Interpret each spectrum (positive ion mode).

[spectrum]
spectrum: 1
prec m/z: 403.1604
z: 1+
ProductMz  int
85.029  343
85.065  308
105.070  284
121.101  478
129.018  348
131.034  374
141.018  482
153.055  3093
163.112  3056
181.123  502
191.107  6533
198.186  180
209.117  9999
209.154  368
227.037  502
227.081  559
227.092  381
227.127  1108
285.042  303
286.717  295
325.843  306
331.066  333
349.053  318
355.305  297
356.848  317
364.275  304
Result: Ion C18H27O10+, likely [M+H]+ of C18H26O10; structure open. Estimated probability 0.94. Energy setting: 30.
Fragment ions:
- 121.101 = C9H13+
- 141.018 = C6H5O4+
- 153.055 = C8H9O3+
- 163.112 = C11H15O+
- 181.123 = C11H17O2+
- 191.107 = C12H15O2+
- 209.117 = C12H17O3+
- 227.127 = C12H19O4+

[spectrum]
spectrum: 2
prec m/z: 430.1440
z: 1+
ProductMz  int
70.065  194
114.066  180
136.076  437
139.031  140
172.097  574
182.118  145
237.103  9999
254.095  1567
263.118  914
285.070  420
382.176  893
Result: Ion C21H24N3O5S+, likely [M+H]+ of C21H23N3O5S; structure open. Class: Benzothiazepines. Estimated probability 0.94. Energy setting: 40.
Fragment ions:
- 136.076 = C8H10NO+
- 172.097 = C8H14NO3+
- 237.103 = C15H13N2O+
- 254.095 = C16H14O3+•
- 263.118 = C17H15N2O+
- 285.070 = C15H13N2O2S+
- 382.176 = C21H24N3O4+
Structure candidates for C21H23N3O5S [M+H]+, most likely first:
- O=C(O)COCCN1CCN(C2=Nc3ccc(O)cc3S(=O)c3ccccc32)CC1 (in silico), p=0.20
- not listed, p=0.80

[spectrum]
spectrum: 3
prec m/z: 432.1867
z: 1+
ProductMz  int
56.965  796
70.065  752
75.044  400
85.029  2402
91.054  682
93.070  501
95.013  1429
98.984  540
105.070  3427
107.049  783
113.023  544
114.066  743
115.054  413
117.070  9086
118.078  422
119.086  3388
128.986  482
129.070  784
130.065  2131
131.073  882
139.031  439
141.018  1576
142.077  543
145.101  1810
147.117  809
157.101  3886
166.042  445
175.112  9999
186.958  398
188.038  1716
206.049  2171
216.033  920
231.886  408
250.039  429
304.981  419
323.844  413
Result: The ion is C19H30NO10+. Estimated probability 0.99. Energy setting: 60.
Fragment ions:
- 75.044 = C3H7O2+
- 85.029 = C4H5O2+
- 91.054 = C7H7+
- 93.070 = C7H9+
- 95.013 = C5H3O2+
- 105.070 = C8H9+
- 107.049 = C7H7O+
- 113.023 = C5H5O3+
- 115.054 = C9H7+
- 117.070 = C9H9+
- 119.086 = C9H11+
- 129.070 = C10H9+
- 141.018 = C6H5O4+
- 145.101 = C11H13+
- 147.117 = C11H15+
- 157.101 = C12H13+
- 175.112 = C12H15O+

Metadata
Study organism: Homo sapiens
Project: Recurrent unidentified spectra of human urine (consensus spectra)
